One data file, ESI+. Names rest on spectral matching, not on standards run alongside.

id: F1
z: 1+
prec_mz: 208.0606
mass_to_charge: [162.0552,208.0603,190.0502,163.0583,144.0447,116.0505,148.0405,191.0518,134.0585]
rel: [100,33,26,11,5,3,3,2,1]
assignment: ["C9H8NO2+ (loss of CH2O2)","precursor","C10H8NO3+ (loss of H2O)",null,"C9H6NO+ (loss of CH2O2 + H2O)",null,null,null,null]
-> Likely formula C10H9NO4 ([M+H]+, ion C10H10NO4+). Retention 2.0 min.
Structure candidates for C10H9NO4 [M+H]+, most likely first: 0.08 2-(6-hydroxy-2-oxo-1,3-dihydroindol-3-yl)acetic acid, O=C(O)CC1C(=O)Nc2cc(O)ccc21; 0.07 2-(7-hydroxy-2-oxo-1,3-dihydroindol-3-yl)acetic acid, O=C(O)CC1C(=O)Nc2c(O)cccc21; 0.05 2-(5-hydroxy-2-oxo-1,3-dihydroindol-3-yl)acetic acid, O=C(O)CC1C(=O)Nc2ccc(O)cc21 (in silico); 0.80 not listed

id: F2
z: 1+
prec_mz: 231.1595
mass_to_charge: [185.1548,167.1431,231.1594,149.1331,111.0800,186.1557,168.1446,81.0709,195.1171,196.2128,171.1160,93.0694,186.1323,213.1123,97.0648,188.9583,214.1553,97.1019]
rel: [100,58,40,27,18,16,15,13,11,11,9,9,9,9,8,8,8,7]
assignment: ["C11H21O2+ (loss of CH2O2)","C11H19O+ (loss of CH2O2 + H2O)","precursor","C11H17+ (loss of CH6O4)","C7H11O+",null,null,"C6H9+",null,null,null,"C7H9+",null,null,"C6H9O+",null,null,"C7H13+"]
-> Ion formula C12H23O4+; adduct and structure open. Retention 4.7 min.

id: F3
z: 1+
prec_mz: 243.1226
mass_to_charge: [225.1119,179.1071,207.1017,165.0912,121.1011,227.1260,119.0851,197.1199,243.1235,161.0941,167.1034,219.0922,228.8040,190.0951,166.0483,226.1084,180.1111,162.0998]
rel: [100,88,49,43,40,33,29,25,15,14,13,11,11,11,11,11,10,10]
assignment: ["C12H17O4+ (loss of H2O)","C11H15O2+ (loss of CH2O2 + H2O)","C12H15O3+ (loss of 2 H2O)","C10H13O2+ (loss of C2H6O3)","C9H13+",null,"C9H11+",null,"precursor",null,null,null,null,null,null,null,null,null]
-> Ion formula C12H19O5+; adduct and structure open. Retention 2.7 min.
Structure candidates for C12H18O5 [M+H]+, most likely first: 0.14 O=C(O)CCC12CCCCC1(O)OC(=O)CC2; 0.04 O=C(O)CCC1(CCC(=O)O)CCCCC1=O; 0.82 not listed

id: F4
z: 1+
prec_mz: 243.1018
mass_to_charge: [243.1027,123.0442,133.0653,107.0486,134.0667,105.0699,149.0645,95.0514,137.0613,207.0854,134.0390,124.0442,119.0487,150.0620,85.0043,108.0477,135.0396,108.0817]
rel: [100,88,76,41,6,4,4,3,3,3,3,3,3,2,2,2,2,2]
assignment: ["precursor","C7H7O2+","C9H9O+","C7H7O+ hydroxybenzyl",null,"C8H9+",null,null,null,null,null,null,null,null,null,null,null,null]
-> [M+H]+ of Equol (C15H14O3); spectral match. O1CC(c2ccc(O)cc2)Cc2ccc(O)cc21 Regioisomers cannot be ruled out by MS2. Retention 4.3 min.

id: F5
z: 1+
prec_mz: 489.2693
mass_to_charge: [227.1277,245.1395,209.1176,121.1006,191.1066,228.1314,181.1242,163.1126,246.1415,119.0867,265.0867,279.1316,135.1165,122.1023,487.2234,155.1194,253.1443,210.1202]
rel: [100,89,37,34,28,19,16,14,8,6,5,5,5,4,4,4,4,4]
assignment: ["C12H19O4+","C12H21O5+","C12H17O3+","C9H13+","C12H15O2+",null,null,"C11H15O+",null,"C9H11+","C17H13O3+",null,"C10H15+",null,null,null,null,null]
-> Ion formula C24H41O10+; adduct and structure open. Retention 2.6 min.

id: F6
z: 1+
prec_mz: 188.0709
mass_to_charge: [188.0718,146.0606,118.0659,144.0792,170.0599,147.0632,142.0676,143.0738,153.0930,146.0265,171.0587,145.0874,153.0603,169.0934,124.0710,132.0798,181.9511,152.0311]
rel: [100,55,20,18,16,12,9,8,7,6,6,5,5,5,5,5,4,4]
assignment: ["precursor","C9H8NO+ (loss of C2H2O)","C8H8N+ (loss of C3H2O2)",null,"C11H8NO+ (loss of H2O)",null,null,"C10H9N+•",null,null,null,null,null,null,null,null,null,null]
-> Ion formula C11H10NO2+; adduct and structure open. Retention 1.8 min.

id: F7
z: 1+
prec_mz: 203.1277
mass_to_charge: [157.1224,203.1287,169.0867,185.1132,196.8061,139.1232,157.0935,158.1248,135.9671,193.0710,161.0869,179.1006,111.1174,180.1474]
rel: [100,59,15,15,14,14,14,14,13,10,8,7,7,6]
assignment: ["C9H17O2+ (loss of CH2O2)","precursor","C9H13O3+ (loss of CH6O)",null,null,null,null,null,null,null,null,null,"C8H15+ (loss of C2H4O4)",null]
-> Ion formula C10H19O4+; adduct and structure open. Retention 3.7 min.
Structure candidates for C10H18O4 [M+H]+, most likely first: 0.13 2,2,5,5-tetramethylhexanedioic acid, CC(C)(CCC(C)(C)C(=O)O)C(=O)O; 0.87 not listed

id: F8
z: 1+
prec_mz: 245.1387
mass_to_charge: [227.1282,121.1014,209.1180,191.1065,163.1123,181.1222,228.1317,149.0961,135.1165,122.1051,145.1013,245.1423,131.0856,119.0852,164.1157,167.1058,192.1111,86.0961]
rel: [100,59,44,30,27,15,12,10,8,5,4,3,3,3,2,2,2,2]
assignment: ["C12H19O4+ (loss of H2O)","C9H13+","C12H17O3+ (loss of 2 H2O)","C12H15O2+ (loss of 3 H2O)","C11H15O+ (loss of CH6O4)","C11H17O2+ (loss of CH2O2 + H2O)",null,"C10H13O+ (loss of C2H8O4)","C10H15+",null,null,null,null,null,null,null,null,null]
-> Ion formula C12H21O5+; adduct and structure open. Retention 2.6 min.

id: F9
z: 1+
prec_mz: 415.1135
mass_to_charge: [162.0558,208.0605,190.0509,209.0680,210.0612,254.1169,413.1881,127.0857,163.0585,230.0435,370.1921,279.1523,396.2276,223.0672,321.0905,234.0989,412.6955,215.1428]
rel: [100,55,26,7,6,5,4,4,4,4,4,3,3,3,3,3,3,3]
assignment: ["C9H8NO2+","C10H10NO4+","C10H8NO3+",null,"C6H12NO7+","C16H16NO2+",null,null,null,null,null,null,null,null,null,null,null,null]
-> Ion formula C20H19N2O8+; adduct and structure open. Retention 2.1 min.

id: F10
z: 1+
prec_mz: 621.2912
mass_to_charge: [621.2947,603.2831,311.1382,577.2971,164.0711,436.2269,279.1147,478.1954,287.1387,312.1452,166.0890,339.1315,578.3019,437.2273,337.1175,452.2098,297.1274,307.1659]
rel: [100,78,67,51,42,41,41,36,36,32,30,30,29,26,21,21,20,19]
assignment: ["precursor","C33H39N4O7+ (loss of H2O)","C18H19N2O3+",null,"C9H10NO2+","C30H30NO2+",null,null,"C16H19N2O3+","C15H22NO6+",null,null,null,"C22H33N2O7+","C19H17N2O4+","C29H28N2O3+•","C22H17O+","C16H23N2O4+"]
-> Likely formula C33H40N4O8 ([M+H]+, ion C33H41N4O8+). Retention 3.8 min.

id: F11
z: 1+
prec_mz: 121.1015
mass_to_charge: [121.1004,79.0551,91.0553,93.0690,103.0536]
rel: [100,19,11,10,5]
assignment: ["precursor","C6H7+ (loss of C3H6)","C7H7+ (loss of C2H6)",null,null]
-> Ion formula C9H13+; adduct and structure open. Retention 2.6 min.

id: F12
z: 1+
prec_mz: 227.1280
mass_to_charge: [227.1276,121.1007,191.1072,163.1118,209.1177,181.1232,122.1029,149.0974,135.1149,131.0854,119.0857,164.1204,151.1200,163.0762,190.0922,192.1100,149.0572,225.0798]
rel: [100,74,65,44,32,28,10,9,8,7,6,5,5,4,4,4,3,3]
assignment: ["precursor","C9H13+","C12H15O2+ (loss of 2 H2O)","C11H15O+ (loss of CH2O2 + H2O)","C12H17O3+ (loss of H2O)","C11H17O2+ (loss of CH2O2)",null,null,null,"C10H11+ (loss of C2H8O4)","C9H11+",null,null,"C10H11O2+ (loss of C2H8O2)",null,null,null,null]
-> Ion formula C12H19O4+; adduct and structure open. Possibly an in-source product of F8. Retention 2.6 min.

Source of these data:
Sample origin: Mus musculus
Instrument: maXis
Sample metadata: time: 5 months; method: reverse phase C18, ESI positive, maXis Impact HD; extract: ethanol-water (9:1); strain: FVB; health: FVB none; antibiotics: none; treatment: normal chow diet; material: feces
Data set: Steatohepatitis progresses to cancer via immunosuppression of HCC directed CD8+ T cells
